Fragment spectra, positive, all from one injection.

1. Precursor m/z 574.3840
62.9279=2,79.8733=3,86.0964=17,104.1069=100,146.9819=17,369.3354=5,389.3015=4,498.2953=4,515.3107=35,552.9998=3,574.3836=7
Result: Likely formula C28H58NO7P ([M+Na]+, ion C28H58NNaO7P+). Elutes at 7.7 min.
Fragment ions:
- 86.0964 C5H12N+
- 104.1069 C5H14NO+
- 146.9819 C2H5NaO4P+
- 369.3354 C23H45O3+
- 515.3107 C25H49NaO7P+ loss of C3H9N
- 574.3836 C28H58NNaO7P+ precursor

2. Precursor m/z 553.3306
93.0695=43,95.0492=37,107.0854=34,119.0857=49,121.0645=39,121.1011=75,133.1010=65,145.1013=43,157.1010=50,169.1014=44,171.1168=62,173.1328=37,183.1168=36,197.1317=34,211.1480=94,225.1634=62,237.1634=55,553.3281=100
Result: Formula only (level 4): ion C37H45O4+; adduct uncertain. Elutes at 7.6 min.
Fragment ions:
- 93.0695 C7H9+
- 95.0492 C6H7O+
- 107.0854 C8H11+
- 119.0857 C9H11+
- 121.0645 C8H9O+
- 121.1011 C9H13+
- 133.1010 C10H13+
- 145.1013 C11H13+
- 157.1010 C12H13+
- 169.1014 C13H13+
- 171.1168 C13H15+
- 173.1328 C13H17+
- 183.1168 C14H15+
- 197.1317 C15H17+
- 211.1480 C16H19+
- 225.1634 C17H21+
- 237.1634 C18H21+
- 553.3281 C37H45O4+ precursor

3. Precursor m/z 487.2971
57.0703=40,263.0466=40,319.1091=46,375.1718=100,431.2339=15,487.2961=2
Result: Ion formula C29H44O4P+; adduct and structure open. Class: Organic phosphoric acids and derivatives. Elutes at 7.3 min.
Fragment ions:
- 57.0703 C4H9+
- 263.0466 C13H12O4P+
- 319.1091 C17H20O4P+
- 375.1718 C21H28O4P+
- 431.2339 C25H36O4P+ loss of C4H8
- 487.2961 C29H44O4P+ precursor

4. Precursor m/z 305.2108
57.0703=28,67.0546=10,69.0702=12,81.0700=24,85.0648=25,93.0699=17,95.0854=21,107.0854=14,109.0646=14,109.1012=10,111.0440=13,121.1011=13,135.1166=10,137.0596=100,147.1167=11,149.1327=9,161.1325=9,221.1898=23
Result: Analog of FA 18:4; mass difference +27.9949, +CO. 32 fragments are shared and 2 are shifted. Likely C19H28O3, observed as [M+H]+. The formula is firmer than the structure. Elutes at 7.5 min.
Fragment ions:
- 57.0703 C4H9+
- 67.0546 C5H7+
- 69.0702 C5H9+
- 81.0700 C6H9+
- 85.0648 C5H9O+
- 93.0699 C7H9+
- 95.0854 C7H11+
- 107.0854 C8H11+
- 109.0646 C7H9O+
- 109.1012 C8H13+
- 111.0440 C6H7O2+
- 121.1011 C9H13+
- 135.1166 C10H15+
- 137.0596 C8H9O2+
- 147.1167 C11H15+
- 149.1327 C11H17+
- 161.1325 C12H17+

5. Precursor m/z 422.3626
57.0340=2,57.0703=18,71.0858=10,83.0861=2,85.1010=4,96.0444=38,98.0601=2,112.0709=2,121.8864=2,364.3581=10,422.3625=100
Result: Ion formula C26H48NO3+; adduct and structure open. Elutes at 8.2 min.
Fragment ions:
- 57.0340 C3H5O+
- 57.0703 C4H9+
- 71.0858 C5H11+
- 83.0861 C6H11+
- 85.1010 C6H13+
- 96.0444 C5H6NO+
- 98.0601 C5H8NO+
- 364.3581 C24H46NO+ loss of C2H2O2
- 422.3625 C26H48NO3+ precursor

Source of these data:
Source given for the study: environmental samples
Mass spectrometer: Q Exactive
This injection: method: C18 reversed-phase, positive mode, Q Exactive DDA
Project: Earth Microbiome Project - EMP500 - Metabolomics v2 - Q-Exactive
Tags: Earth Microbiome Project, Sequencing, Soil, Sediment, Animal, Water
